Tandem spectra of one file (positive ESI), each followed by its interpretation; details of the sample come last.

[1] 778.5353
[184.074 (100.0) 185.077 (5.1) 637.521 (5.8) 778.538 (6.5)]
Ion formula C44H77NO8P+; adduct and structure open. Class: Glycerophospholipids. Eluted at 11.4 min.
Peak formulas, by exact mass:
  778.538: precursor
  637.521: C42H69O4+

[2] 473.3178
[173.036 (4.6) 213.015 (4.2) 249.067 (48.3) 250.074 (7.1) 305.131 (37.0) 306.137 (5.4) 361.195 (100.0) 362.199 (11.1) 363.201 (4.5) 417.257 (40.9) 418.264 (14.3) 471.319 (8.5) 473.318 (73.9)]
Likely formula C29H45O3P ([M+H]+, ion C29H46O3P+). Class: Benzene and substituted derivatives. Eluted at 11.8 min.
Candidates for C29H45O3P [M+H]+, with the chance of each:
  CC(C)(C)c1ccc(OP(C)(=O)Oc2ccc(C(C)(C)C)cc2C(C)(C)C)c(C(C)(C)C)c1, p=0.25
  bis(2,4-ditert-butylphenyl) methyl phosphite, COP(Oc1ccc(C(C)(C)C)cc1C(C)(C)C)Oc1ccc(C(C)(C)C)cc1C(C)(C)C, p=0.14
  Cc1cc(C(C)(C)C)c(OP(O)Oc2ccc(C(C)(C)C)cc2C(C)(C)C)c(C(C)(C)C)c1, p=0.11
  something else, p=0.50
Peak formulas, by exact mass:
  473.318: precursor
  417.257: C25H38O3P+ (loss of C4H8)
  361.195: C21H30O3P+
  305.131: C17H22O3P+
  249.067: C13H14O3P+
  173.036: C7H10O3P+

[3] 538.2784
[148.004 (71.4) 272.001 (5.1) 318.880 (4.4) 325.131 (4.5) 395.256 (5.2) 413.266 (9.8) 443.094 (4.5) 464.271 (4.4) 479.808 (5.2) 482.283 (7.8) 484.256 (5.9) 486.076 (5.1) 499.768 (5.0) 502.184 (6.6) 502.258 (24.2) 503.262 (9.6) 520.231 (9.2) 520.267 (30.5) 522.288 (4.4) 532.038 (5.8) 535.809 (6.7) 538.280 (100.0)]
Ion formula C26H45NNaO7S+; adduct and structure open. Class: Steroids and steroid derivatives. Eluted at 5.2 min.
Peak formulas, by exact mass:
  538.280: precursor
  520.267: C26H43NNaO6S+ (loss of H2O)
  464.271: C22H42NO7S+ (loss of C4H3Na)
  413.266: C24H38NaO4+

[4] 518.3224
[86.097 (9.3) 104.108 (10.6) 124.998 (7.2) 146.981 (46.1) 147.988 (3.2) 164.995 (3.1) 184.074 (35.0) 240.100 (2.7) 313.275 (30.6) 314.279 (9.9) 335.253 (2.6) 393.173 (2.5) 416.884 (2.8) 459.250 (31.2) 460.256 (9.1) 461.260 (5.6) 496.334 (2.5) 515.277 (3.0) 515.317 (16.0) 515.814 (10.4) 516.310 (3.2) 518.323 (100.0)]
Lipid LPC 16:0 (C24H50NO7P, [M+Na]+); chains and positions are not fixed. Eluted at 8.1 min.
Peak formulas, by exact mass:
  518.323: precursor
  461.260: C21H43NaO7P+ (loss of C3H7N)
  459.250: C21H41NaO7P+ (loss of C3H9N)
  313.275: C19H37O3+
  146.981: C2H5NaO4P+
  104.108: C5H14NO+
  86.097: C5H12N+

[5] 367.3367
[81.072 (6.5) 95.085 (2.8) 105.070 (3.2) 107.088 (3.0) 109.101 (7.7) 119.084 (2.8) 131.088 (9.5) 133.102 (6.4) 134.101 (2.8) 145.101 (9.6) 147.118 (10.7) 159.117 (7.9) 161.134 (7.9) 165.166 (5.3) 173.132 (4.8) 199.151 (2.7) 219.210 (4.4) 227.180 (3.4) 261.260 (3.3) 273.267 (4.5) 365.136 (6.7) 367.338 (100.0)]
Ion formula C27H43+; adduct and structure open. Eluted at 11.0 min.
Peak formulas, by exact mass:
  367.338: precursor
  227.180: C17H23+
  219.210: C16H27+
  173.132: C13H17+
  161.134: C12H17+
  159.117: C12H15+
  147.118: C11H15+
  145.101: C11H13+
  133.102: C10H13+
  109.101: C8H13+
  105.070: C8H9+
  95.085: C7H11+

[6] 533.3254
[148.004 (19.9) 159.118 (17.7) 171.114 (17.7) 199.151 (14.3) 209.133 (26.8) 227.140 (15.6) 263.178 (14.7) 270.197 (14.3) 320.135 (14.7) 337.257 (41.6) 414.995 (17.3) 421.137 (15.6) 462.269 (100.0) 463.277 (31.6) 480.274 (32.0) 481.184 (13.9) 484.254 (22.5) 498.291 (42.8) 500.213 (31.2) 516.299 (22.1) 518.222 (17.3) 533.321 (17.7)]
[M+NH4]+ of C26H45NO7S: Taurocholic acid, CC(CCC(=O)NCCS(=O)(=O)O)C1CCC2C3C(O)CC4CC(O)CCC4(C)C3CC(O)C12C, or an isomer much like it. Eluted at 5.6 min.
Candidates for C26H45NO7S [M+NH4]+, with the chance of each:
  Taurocholic acid, CC(CCC(=O)NCCS(=O)(=O)O)C1CCC2C3C(O)CC4CC(O)CCC4(C)C3CC(O)C12C, p=0.46
  CC(CCC(=O)NCCS(=O)(=O)O)C1CCC2C3CC(O)C4CC(O)CCC4(C)C3CC(O)C12C, p=0.09
  CC(CCC(=O)NCCS(=O)(=O)O)C1CCC2C3C(O)CC4CC(O)CCC4(C)C3(O)CCC12C, p=0.05
  CC1CC(O)CC2CC(O)C3C(CC(O)C4(C)C(C(C)CCC(=O)NCCS(=O)(=O)O)CCC34)C12, p=0.04
  something else, p=0.36
Peak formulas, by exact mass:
  533.321: precursor
  516.299: C26H46NO7S+ (loss of NH3)
  498.291: C26H44NO6S+ (loss of H2O + NH3)
  480.274: C26H42NO5S+ (loss of 2 H2O + NH3)
  462.269: C26H40NO4S+ (loss of H9NO3)
  227.140: C11H19N2O3+
  199.151: C12H23S+
  171.114: C8H15N2O2+
  159.118: C12H15+

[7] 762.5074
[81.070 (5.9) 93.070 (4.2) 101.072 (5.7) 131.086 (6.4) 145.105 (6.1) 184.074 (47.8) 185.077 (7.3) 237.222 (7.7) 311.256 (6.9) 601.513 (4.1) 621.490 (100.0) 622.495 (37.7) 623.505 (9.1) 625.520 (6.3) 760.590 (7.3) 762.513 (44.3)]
Ion formula C43H73NO8P+; adduct and structure open. Class: Glycerophospholipids. Eluted at 12.3 min.
Peak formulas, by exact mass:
  762.513: precursor
  625.520: C41H69O4+
  623.505: C41H67O4+
  621.490: C41H65O4+
  311.256: C19H35O3+
  237.222: C16H29O+
  131.086: C10H11+
  93.070: C7H9+
  81.070: C6H9+

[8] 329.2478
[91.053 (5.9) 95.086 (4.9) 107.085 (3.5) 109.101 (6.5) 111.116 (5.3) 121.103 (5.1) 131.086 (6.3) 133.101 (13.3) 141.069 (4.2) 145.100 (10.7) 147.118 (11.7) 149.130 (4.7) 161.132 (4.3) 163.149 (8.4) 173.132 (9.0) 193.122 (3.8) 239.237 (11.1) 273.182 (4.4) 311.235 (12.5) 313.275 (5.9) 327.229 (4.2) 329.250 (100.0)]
Ion formula C22H33O2+; adduct and structure open. Eluted at 10.1 min.
Peak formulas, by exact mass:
  329.250: precursor
  311.235: C22H31O+ (loss of H2O)
  193.122: C12H17O2+
  173.132: C13H17+
  163.149: C12H19+
  161.132: C12H17+
  147.118: C11H15+
  145.100: C11H13+
  141.069: C11H9+
  133.101: C10H13+
  131.086: C10H11+
  111.116: C8H15+
  109.101: C8H13+
  107.085: C8H11+
  95.086: C7H11+
  91.053: C7H7+

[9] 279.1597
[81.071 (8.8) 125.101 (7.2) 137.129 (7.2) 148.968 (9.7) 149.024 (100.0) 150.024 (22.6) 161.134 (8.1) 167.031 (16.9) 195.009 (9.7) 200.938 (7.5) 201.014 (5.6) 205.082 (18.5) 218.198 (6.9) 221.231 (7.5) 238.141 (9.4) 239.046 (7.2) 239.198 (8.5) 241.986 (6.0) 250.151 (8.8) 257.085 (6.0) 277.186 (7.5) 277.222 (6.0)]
Likely formula C16H22O4 ([M+H]+, ion C16H23O4+). Class: Benzene and substituted derivatives. Eluted at 8.7 min.
Candidates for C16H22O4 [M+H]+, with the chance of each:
  Dibutyl phthalate, CCCCOC(=O)c1ccccc1C(=O)OCCCC, p=0.10
  something else, p=0.90
Peak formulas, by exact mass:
  149.024: C8H5O3+
  81.071: C6H9+

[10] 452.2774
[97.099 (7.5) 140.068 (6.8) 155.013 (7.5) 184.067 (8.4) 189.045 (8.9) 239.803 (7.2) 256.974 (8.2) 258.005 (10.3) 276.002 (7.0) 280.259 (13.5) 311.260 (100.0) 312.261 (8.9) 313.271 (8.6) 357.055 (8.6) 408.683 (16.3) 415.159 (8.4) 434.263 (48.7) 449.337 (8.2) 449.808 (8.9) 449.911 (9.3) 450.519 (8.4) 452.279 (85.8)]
Ion formula C21H43NO7P+; adduct and structure open. Class: Glycerophospholipids. Eluted at 7.7 min.
Peak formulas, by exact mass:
  452.279: precursor
  434.263: C21H41NO6P+ (loss of H2O)
  311.260: C19H35O3+

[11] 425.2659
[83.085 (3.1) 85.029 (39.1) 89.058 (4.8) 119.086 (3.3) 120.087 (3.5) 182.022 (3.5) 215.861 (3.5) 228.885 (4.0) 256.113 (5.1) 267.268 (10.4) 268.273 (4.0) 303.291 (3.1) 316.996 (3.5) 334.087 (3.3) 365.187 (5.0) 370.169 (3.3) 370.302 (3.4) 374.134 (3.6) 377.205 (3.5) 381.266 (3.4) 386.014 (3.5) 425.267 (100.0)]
Ion formula C25H38NaO4+; adduct and structure open. Another ion of the same compound would help confirm this. Eluted at 9.5 min.
Peak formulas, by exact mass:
  425.267: precursor
  267.268: C18H35O+
  119.086: C9H11+
  85.029: C4H5O2+
  83.085: C6H11+

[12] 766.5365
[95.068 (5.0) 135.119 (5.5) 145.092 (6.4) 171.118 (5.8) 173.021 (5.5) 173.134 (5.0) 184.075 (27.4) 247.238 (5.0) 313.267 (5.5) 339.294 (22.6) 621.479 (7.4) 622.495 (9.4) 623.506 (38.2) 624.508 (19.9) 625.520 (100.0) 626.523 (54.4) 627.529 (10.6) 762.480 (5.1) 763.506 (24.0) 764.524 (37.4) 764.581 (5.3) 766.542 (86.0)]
Ion formula C43H77NO8P+; adduct and structure open. Class: Glycerophospholipids. Eluted at 10.8 min.
Peak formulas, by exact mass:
  766.542: precursor
  626.523: C37H73NO4P+
  625.520: C41H69O4+
  624.508: C37H71NO4P+
  622.495: C37H69NO4P+
  184.075: C12H10NO+
  173.021: C3H10O6P+
  171.118: C13H15+

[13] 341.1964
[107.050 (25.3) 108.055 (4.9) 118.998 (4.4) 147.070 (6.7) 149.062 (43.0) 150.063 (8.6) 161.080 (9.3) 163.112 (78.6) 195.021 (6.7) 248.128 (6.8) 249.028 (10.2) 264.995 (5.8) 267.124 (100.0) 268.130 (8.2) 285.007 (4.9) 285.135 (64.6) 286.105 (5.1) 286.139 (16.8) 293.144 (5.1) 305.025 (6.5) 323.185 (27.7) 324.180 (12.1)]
Likely formula C18H28O6 ([M+H]+, ion C18H29O6+). Eluted at 7.0 min.
Candidates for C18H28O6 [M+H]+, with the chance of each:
  CC(C)(C)c1cc(CCC(=O)OCC(CO)(CO)CO)ccc1O (in silico), p=0.21
  something else, p=0.79
Peak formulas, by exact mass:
  323.185: C18H27O5+ (loss of H2O)
  285.135: C14H21O6+ (loss of C4H8)
  267.124: C14H19O5+ (loss of C4H10O)
  163.112: C11H15O+
  161.080: C7H13O4+
  118.998: C3H3O5+
  107.050: C7H7O+

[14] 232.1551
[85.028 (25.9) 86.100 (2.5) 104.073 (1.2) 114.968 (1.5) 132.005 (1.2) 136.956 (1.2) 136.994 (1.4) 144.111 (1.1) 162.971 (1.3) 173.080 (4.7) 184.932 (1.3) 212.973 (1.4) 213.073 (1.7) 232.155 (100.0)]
Ion formula C11H22NO4+; adduct and structure open. Eluted at 0.4 min.
Peak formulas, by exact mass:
  232.155: precursor
  173.080: C8H13O4+ (loss of C3H9N)
  85.028: C4H5O2+

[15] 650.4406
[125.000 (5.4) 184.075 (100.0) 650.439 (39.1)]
Ion formula C33H65NO9P+; adduct and structure open. Eluted at 9.6 min.
Peak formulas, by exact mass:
  650.439: precursor
  125.000: C2H6O4P+

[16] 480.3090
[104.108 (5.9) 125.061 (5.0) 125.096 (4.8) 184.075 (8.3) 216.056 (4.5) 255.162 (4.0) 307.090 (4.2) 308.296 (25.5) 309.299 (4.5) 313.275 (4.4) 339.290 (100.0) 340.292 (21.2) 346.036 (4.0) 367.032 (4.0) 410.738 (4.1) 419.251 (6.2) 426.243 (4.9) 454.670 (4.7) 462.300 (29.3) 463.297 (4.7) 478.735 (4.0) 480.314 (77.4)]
Precursor ion composition C23H47NO7P+; no structure assigned. Eluted at 8.4 min.
Peak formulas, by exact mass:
  480.314: precursor
  462.300: C23H45NO6P+ (loss of H2O)
  339.290: C21H39O3+
  313.275: C19H37O3+
  308.296: C20H38NO+
  125.096: C8H13O+
  125.061: C7H9O2+
  104.108: C5H14NO+

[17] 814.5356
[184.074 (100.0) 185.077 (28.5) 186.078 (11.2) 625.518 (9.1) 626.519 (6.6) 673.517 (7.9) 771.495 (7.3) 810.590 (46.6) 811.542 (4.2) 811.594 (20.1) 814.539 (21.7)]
The ion is best explained as C47H77NO8P+. Eluted at 12.5 min.
Peak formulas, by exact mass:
  814.539: precursor
  771.495: C45H72O8P+ (loss of C2H5N)

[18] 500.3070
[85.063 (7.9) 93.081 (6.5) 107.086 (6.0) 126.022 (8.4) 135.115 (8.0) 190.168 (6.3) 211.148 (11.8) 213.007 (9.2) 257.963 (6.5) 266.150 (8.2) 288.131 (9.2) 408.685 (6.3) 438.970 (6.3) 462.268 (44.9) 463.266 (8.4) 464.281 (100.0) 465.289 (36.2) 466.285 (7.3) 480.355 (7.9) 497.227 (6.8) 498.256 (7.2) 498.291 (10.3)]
Ion formula C26H46NO6S+; adduct and structure open. Eluted at 5.6 min.
Candidates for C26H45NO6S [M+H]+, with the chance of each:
  Taurodeoxycholic acid, CC(CCC(=O)NCCS(=O)(=O)O)C1CCC2C3CCC4CC(O)CCC4(C)C3CC(O)C12C, p=0.22
  Taurochenodeoxycholic acid, CC(CCC(=O)NCCS(=O)(=O)O)C1CCC2C3C(O)CC4CC(O)CCC4(C)C3CCC12C, p=0.07
  CC(CCC(=O)NCCS(=O)(=O)O)C1CCC2C1C(C)CC1C2C(O)CC2CC(O)CCC21C, p=0.03
  something else, p=0.68
Peak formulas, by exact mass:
  464.281: C26H42NO4S+ (loss of 2 H2O)
  211.148: C16H19+
  126.022: C2H8NO3S+
  107.086: C8H11+

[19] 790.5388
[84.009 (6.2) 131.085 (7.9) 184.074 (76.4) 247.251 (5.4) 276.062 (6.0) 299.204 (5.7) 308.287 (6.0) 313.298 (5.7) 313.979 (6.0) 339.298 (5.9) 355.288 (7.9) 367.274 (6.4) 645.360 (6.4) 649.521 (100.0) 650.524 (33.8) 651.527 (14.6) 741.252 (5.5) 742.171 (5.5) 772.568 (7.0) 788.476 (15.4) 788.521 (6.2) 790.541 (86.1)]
Ion formula C45H77NO8P+; adduct and structure open. Class: Glycerophospholipids. Eluted at 9.9 min.
Peak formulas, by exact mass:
  790.541: precursor
  649.521: C43H69O4+
  276.062: C10H15NO6P+
  184.074: C5H15NO4P+
  131.085: C10H11+
  84.009: C3H2NO2+

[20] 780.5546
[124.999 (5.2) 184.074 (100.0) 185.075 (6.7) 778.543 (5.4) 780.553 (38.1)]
phosphatidylcholine; PC 36:5; C44H78NO8P; [M+H]+. Eluted at 9.9 min.
Peak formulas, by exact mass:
  780.553: precursor
  184.074: C5H15NO4P+
  124.999: C2H6O4P+

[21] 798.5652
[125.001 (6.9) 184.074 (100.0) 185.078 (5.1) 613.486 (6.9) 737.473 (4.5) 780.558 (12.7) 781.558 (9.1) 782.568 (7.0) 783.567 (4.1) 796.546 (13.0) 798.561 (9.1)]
Lipid PC 36:4;O (C44H80NO9P, [M+H]+); chains and positions are not fixed. Eluted at 11.7 min.
Peak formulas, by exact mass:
  798.561: precursor
  780.558: C44H79NO8P+ (loss of H2O)
  184.074: C5H15NO4P+
  125.001: C2H6O4P+

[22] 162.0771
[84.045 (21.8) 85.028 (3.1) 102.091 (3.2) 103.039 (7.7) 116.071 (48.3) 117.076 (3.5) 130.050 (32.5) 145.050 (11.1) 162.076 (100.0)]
Likely formula C6H11NO4 ([M+H]+, ion C6H12NO4+). Class: Carboxylic acids and derivatives. Eluted at 0.3 min.
Candidates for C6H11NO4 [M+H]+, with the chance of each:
  Glutamic acid gamma methyl ester, COC(=O)CCC(N)C(=O)O, p=0.30
  something else, p=0.70
Peak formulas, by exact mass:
  162.076: precursor
  145.050: C6H9O4+ (loss of NH3)
  130.050: C5H8NO3+ (loss of CH4O)
  116.071: C5H10NO2+ (loss of CH2O2)
  103.039: C4H7O3+ (loss of C2H5NO)
  85.028: C4H5O2+ (loss of C2H7NO2)
  84.045: C4H6NO+ (loss of C2H6O3)

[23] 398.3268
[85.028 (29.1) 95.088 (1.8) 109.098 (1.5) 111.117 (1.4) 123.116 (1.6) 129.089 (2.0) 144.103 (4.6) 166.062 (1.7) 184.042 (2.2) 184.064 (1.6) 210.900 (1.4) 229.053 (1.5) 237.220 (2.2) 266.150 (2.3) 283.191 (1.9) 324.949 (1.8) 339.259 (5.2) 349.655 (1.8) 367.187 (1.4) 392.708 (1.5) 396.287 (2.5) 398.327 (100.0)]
Ion formula C23H44NO4+; adduct and structure open. Class: Fatty Acyls. Eluted at 8.1 min.
Peak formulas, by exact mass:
  398.327: precursor
  283.191: C16H27O4+
  237.220: C16H29O+
  144.103: C7H14NO2+
  123.116: C9H15+
  111.117: C8H15+
  85.028: C4H5O2+

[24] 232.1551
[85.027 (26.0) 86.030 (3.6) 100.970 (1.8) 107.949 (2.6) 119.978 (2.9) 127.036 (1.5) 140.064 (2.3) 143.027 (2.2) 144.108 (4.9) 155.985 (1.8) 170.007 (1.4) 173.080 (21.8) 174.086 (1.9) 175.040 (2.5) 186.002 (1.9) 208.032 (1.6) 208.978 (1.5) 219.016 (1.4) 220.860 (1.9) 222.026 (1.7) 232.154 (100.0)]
Ion formula C11H22NO4+; adduct and structure open. Eluted at 1.9 min.
Peak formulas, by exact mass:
  232.154: precursor
  173.080: C8H13O4+ (loss of C3H9N)
  85.027: C4H5O2+

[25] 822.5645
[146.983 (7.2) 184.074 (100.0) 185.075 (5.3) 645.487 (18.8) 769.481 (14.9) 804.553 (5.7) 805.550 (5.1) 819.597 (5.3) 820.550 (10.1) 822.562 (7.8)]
Lipid PC 38:6;O (C46H80NO9P, [M+H]+); chains and positions are not fixed. Eluted at 11.7 min.
Peak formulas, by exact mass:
  822.562: precursor
  804.553: C46H79NO8P+ (loss of H2O)
  146.983: C4H4O4P+

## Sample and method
Organism: Mus musculus
Mass spectrometer: Bruker impact HD (Q-TOF)
Preparation in this study: Tissue and biofluid extracts analysed by LC-MS/MS on a Bruker impact HD Q-TOF.
Material: fetal liver
Time: embryonic day 17.5
Treatment: saline (vehicle control)
Dataset: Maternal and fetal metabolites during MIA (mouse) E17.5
Keywords: Microbiome, pregnancy, fetomaternal
Accession: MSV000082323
